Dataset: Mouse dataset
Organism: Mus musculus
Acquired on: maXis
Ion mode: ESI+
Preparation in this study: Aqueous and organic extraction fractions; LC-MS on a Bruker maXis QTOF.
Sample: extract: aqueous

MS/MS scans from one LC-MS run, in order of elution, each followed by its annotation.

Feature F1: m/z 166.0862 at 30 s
120.080:100[C8H10N+ phenylalanine immonium] 103.054:89[C8H7+] 121.084:14 104.057:12 91.053:6[C7H7+ benzyl/tropylium] 107.048:4[C7H7O+] 102.045:4 118.066:4
What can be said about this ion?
[M+H]+ of Phenylalanine (C9H11NO2); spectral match. c1ccccc1CC(N)C(=O)O. Belongs to Carboxylic acids and derivatives.

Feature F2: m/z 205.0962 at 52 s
146.059:100[C9H8NO+] 118.065:96[C8H8N+ (piece *c1c[nH]c2ccccc12)] 143.072:51[C10H9N+•] 144.079:46[C10H10N+] 115.053:33[C9H7+] 132.079:28 130.063:24 188.069:24 170.059:21[C11H8NO+] 159.091:18[C10H11N2+ tryptophan immonium] 142.065:18[C10H8N+] 117.057:17[C8H7N+•] 147.062:13 119.067:9 131.067:8 155.061:8 145.085:5 116.055:4 91.053:4[C7H7+] 171.065:4
What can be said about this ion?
[M+H]+, C11H12N2O2, c1(CC(N)C(=O)O)c[nH]c2ccccc12, Tryptophan [level 2]. Compound class: Organoheterocyclic compounds / Indoles and derivatives.

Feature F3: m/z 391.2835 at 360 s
355.262:100[C24H35O2+] 147.116:43[C11H15+] 161.132:36[C12H17+] 159.116:28[C12H15+] 356.264:25 133.101:24[C10H13+] 247.168:23[C16H23O2+] 261.184:22[C17H25O2+] 157.100:22[C12H13+] 145.100:21[C11H13+] 107.085:20[C8H11+] 213.162:20[C16H21+] 105.068:19 173.132:19[C13H17+] 199.146:19[C15H19+] 207.137:19[C13H19O2+] 373.272:18[C24H37O3+] 175.148:17[C13H19+] 201.163:16[C15H21+] 149.131:15[C11H17+] 185.134:15 121.100:15[C9H13+]
Identity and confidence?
Ion C24H39O4+, likely [M+H]+ of C24H38O4; structure open. Class: Steroids and steroid derivatives. Estimated probability 0.77.
Chance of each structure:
- 0.16 CC(CCC(=O)O)C1CCC2C3CC(=O)C4CC(O)CCC4(C)C3CCC12C as [M+H]+
- 0.06 3beta,7beta-Dihydroxychol-5-en-24-oic Acid, CC(CCC(=O)O)C1CCC2C3C(O)C=C4CC(O)CCC4(C)C3CCC12C as [M+H]+
- 0.04 Muricholic acid, CC(CCC(=O)O)C1CCC2C3C(O)C(O)C4CC(O)CCC4(C)C3CCC12C as [M+H-H2O]+
- 0.04 12alpha-hydroxy-3-oxo-5beta-cholan-24-oate, CC(CCC(=O)O)C1CCC2C3CCC4CC(=O)CCC4(C)C3CC(O)C12C as [M+H]+
- 0.70 none of these

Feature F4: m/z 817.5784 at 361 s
373.273:100[C24H37O3+] 355.263:72[C24H35O2+] 374.274:28 371.257:17[C24H35O3+] 356.265:15 353.247:8[C24H33O2+] 375.276:7 389.268:7[C24H37O4+] 337.253:6[C24H33O+] 372.261:6 391.282:6[C24H39O4+] 357.274:5 319.241:4[C24H31+] 261.184:4[C17H25O2+] 199.147:4[C15H19+]
What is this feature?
Ion formula probably C48H81O10+. Estimated probability 0.72.
Chance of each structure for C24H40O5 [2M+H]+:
- 0.30 cholic acid, CC(CCC(=O)O)C1CCC2C3C(O)CC4CC(O)CCC4(C)C3CC(O)C12C
- 0.70 none of these

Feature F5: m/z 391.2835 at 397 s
355.263:100[C24H35O2+] 159.116:56[C12H15+] 135.115:30 337.250:30[C24H33O+] 161.131:29[C12H17+] 353.246:28 356.264:27 145.101:26[C11H13+] 133.100:25[C10H13+] 149.131:23[C11H17+] 199.148:21[C15H19+] 173.131:21[C13H17+] 147.116:20[C11H15+] 105.069:20[C8H9+] 195.137:18[C12H19O2+] 373.274:16[C24H37O3+] 119.085:16[C9H11+] 185.131:15[C14H17+] 187.149:15 374.272:14 171.116:13[C13H15+] 177.127:13[C12H17O+]
Which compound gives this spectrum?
Ion C24H39O4+, likely [M+H]+ of C24H38O4; structure open. Class: Steroids and steroid derivatives. Estimated probability 0.80.
Chance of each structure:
- 0.16 CC(CCC(=O)O)C1CCC2C3CC(=O)C4CC(O)CCC4(C)C3CCC12C as [M+H]+
- 0.06 3beta,7beta-Dihydroxychol-5-en-24-oic Acid, CC(CCC(=O)O)C1CCC2C3C(O)C=C4CC(O)CCC4(C)C3CCC12C as [M+H]+
- 0.04 Muricholic acid, CC(CCC(=O)O)C1CCC2C3C(O)C(O)C4CC(O)CCC4(C)C3CCC12C as [M+H-H2O]+
- 0.04 12alpha-hydroxy-3-oxo-5beta-cholan-24-oate, CC(CCC(=O)O)C1CCC2C3CCC4CC(=O)CCC4(C)C3CC(O)C12C as [M+H]+
- 0.70 none of these

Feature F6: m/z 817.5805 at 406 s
373.273:100[C24H37O3+] 355.263:47[C24H35O2+] 374.277:27 356.265:14 375.280:5 247.168:4[C16H23O2+]
Annotation?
Composition C48H81O10+; not identified further. Class: Steroids and steroid derivatives. Estimated probability 1.00.
Chance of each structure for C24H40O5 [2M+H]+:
- 0.30 cholic acid, CC(CCC(=O)O)C1CCC2C3C(O)CC4CC(O)CCC4(C)C3CC(O)C12C
- 0.70 none of these

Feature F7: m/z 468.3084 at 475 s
184.073:100[C5H15NO4P+] 104.107:16[C5H14NO+] 468.307:13[C22H47NO7P+ precursor] 124.999:8[C2H6O4P+] 285.242:6[C17H33O3+] 185.076:5 450.295:4[C22H45NO6P+]
Best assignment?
Fragments are those of a lysophosphatidylcholine. Mass fits LPC 14:0, C22H46NO7P, as [M+H]+.

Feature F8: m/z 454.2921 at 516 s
313.274:100[C19H37O3+] 314.277:23 282.278:16[C18H36NO+] 155.009:6[C3H8O5P+] 149.131:5[C11H17+] 239.236:5[C16H31O+]
Which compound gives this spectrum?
[M+H]+ of LPE 16:0, C21H44NO7P (rule-based lipid annotation).

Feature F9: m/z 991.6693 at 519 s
496.341:100[C31H46NO4+] 497.343:24 184.074:20[C5H15NO4P+] 991.672:18[C48H101N2O14P2+ precursor] 104.107:8[C5H14NO+] 478.327:5
Which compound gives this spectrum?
Composition C48H101N2O14P2+; not identified further. Class: Glycerophospholipids. Estimated probability 0.98.

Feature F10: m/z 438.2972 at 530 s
266.284:100[C18H36N+] 284.294:24[C18H38NO+] 267.287:22 438.298:11[C21H45NO6P+ precursor] 155.010:7[C3H8O5P+] 364.260:6[C18H39NO4P+] 285.298:6 420.286:6[C21H43NO5P+]
Identity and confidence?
C21H44NO6P, [M+H]+: LPE O-16:1 or an isomer (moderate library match). Class: ether lysophosphatidylethanolamine.

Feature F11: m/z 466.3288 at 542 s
155.011:100[C3H8O5P+] 98.983:24[H4O4P+] 292.300:15[C20H38N+] 173.020:9[C3H10O6P+] 293.302:8 327.290:7[C20H39O3+] 229.046:7 310.310:6[C20H40NO+]
Identity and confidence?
[M+H]+ of LPE O-18:1, C23H48NO6P. Estimated probability 0.92.

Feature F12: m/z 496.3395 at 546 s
184.073:100[C5H15NO4P+] 104.106:19[C5H14NO+] 496.338:15[C24H51NO7P+ precursor] 185.077:8 124.999:6[C2H6O4P+] 313.272:5[C19H37O3+] 478.327:4[C24H49NO6P+]
Best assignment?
Fragments are those of a lysophosphatidylcholine. Mass fits LPC 16:0, C24H50NO7P, as [M+H]+.

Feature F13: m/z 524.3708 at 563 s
184.074:100[C12H10NO+] 524.371:15[C26H55NO7P+ precursor] 104.107:12[C5H14NO+] 341.304:10[C21H41O3+] 185.077:6 125.000:4[C2H6O4P+]
Annotation?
[M+H]+ of LPC 18:0, C26H54NO7P (rule-based lipid annotation).

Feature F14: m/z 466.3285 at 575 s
294.315:100[C20H40N+] 312.325:30[C20H42NO+] 295.318:26 155.010:14[C3H8O5P+] 466.325:12[C23H49NO6P+ precursor] 392.289:7[C20H43NO4P+] 313.329:7 448.315:5[C23H47NO5P+]
Which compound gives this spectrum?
Ion C23H49NO6P+, likely [M+H]+ of C23H48NO6P; structure open. Class: Glycerophospholipids. Estimated probability 0.98.
Chance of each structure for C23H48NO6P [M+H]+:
- 0.09 CCCCCCCCC=CCCCCCCCCNCCOP(=O)(O)OCC(O)CO (in silico)
- 0.91 none of these

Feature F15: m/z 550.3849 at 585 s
184.073:100[C5H15NO4P+] 550.387:18[C28H57NO7P+ precursor] 104.106:18[C5H14NO+] 185.077:7 372.242:6 532.381:5 125.000:4[C2H6O4P+]
What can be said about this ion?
Fragments are those of a lysophosphatidylcholine. Mass fits LPC 20:1, C28H56NO7P, as [M+H]+.

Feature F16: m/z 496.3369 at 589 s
184.073:100[C5H15NO4P+] 496.343:28[C24H51NO7P+ precursor] 104.107:21[C5H14NO+] 317.179:15 311.185:13 124.998:11[C2H6O4P+] 321.335:10 185.077:9 230.132:9 348.241:9 493.351:8 341.296:8 293.177:7 186.078:7 258.111:7 166.065:6[C12H8N+] 135.118:6 349.240:6 155.008:6 348.735:6 237.238:6 311.253:6
What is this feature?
Lipid: LPC 16:0 (C24H50NO7P, [M+H]+). Branching and the place of the chain on the backbone are not determined.

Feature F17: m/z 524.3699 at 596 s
184.073:100[C5H15NO4P+] 104.106:15[C5H14NO+] 524.368:14[C26H55NO7P+ precursor] 341.303:11[C21H41O3+] 185.076:8 125.000:5[C2H6O4P+] 522.351:5 506.357:4[C26H53NO6P+] 98.982:4
What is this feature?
[M+H]+ of LPC 18:0, C26H54NO7P (rule-based lipid annotation). Branching and the place of the chain on the backbone are not determined.

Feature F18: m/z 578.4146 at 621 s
184.073:100[C5H15NO4P+] 578.418:32[C30H61NO7P+ precursor] 104.105:20 395.350:12[C25H47O3+] 124.999:10[C2H6O4P+] 185.078:8 560.405:7[C30H59NO6P+] 535.263:6 258.112:5 303.185:5 221.117:4[C13H17O3+] 231.129:4
What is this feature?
[M+H]+ of LPC 22:1, C30H60NO7P (rule-based lipid annotation). Double-bond position and branching are not determined.

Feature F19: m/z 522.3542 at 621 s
184.073:100[C5H15NO4P+] 104.106:17[C5H14NO+] 522.356:15[C26H53NO7P+ precursor] 124.998:12 185.076:8 374.256:8 337.206:8 131.001:7 319.194:5 155.012:5 339.287:4[C21H39O3+] 197.118:4
What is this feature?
LPC 18:1, C26H52NO7P, [M+H]+; lysophosphatidylcholine by its class-specific fragments.

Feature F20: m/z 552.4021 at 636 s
374.257:100 299.195:96 131.000:85 319.195:83 197.118:83[C14H15N+•] 337.204:66 210.125:59[C8H21NO3P+] 184.072:56[C5H15NO4P+] 300.198:55 375.267:50 375.764:49 243.145:49 206.121:48 312.197:45 386.760:41 329.198:39 387.266:39 362.260:35 374.757:34 338.206:34[C15H33NO5P+] 549.254:33 315.187:31
Annotation?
Level 3: LPC 20:0 | C28H58NO7P | [M+H]+.

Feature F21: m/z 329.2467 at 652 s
133.100:100[C10H13+] 119.085:94[C9H11+] 329.247:91[C22H33O2+ precursor] 159.116:81[C12H15+] 107.084:74[C8H11+] 145.100:73[C11H13+] 105.070:70[C8H9+] 131.085:61[C10H11+] 147.116:54[C11H15+] 173.133:49 161.132:47[C12H17+] 157.100:47[C12H13+] 149.131:40[C11H17+] 135.116:38[C10H15+] 163.147:38[C12H19+] 117.069:38[C9H9+] 201.164:36[C15H21+] 175.147:35[C13H19+] 189.162:33 121.100:32[C9H13+] 187.148:29[C14H19+] 185.133:27
What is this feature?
Tentative: FA 22:6 (C22H32O2, [M+H]+). Compound class: fatty acid.

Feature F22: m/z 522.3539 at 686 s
184.073:100[C5H15NO4P+] 522.352:11[C26H53NO7P+ precursor] 104.106:11[C5H14NO+] 125.002:9 185.076:5 363.285:5 520.338:4
What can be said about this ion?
Fragments are those of a lysophosphatidylcholine. Mass fits LPC 18:1, C26H52NO7P, as [M+H]+.

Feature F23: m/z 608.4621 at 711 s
184.073:100[C5H15NO4P+] 608.463:37[C32H67NO7P+ precursor] 104.105:33 425.399:21[C27H53O3+] 467.404:16 331.167:13 185.075:11 342.210:10 258.113:10 371.219:10[C16H36O7P+] 592.435:10 169.160:10 300.288:10[C18H38NO2+] 590.447:9 365.231:9 327.229:9 606.396:9 339.218:9 426.375:8 593.448:8 282.159:8 319.198:8
What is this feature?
lysophosphatidylcholine; LPC 24:0; C32H66NO7P; [M+H]+.

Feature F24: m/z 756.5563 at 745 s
184.072:100[C5H15NO4P+] 756.554:46[C42H79NO8P+ precursor] 185.077:5
Identity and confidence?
phosphatidylcholine; PC 34:3; C42H78NO8P; [M+H]+.

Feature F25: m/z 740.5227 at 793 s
184.073:100[C5H15NO4P+] 599.501:26[C39H67O4+] 600.505:12 313.272:10[C19H37O3+] 601.512:9 597.483:8 164.009:7 695.458:5[C39H68O8P+] 330.278:5[C22H36NO+] 185.075:5 203.176:4 598.485:4
Which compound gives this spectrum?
Composition C41H75NO8P+; not identified further. Class: Glycerophospholipids. Estimated probability 1.00.
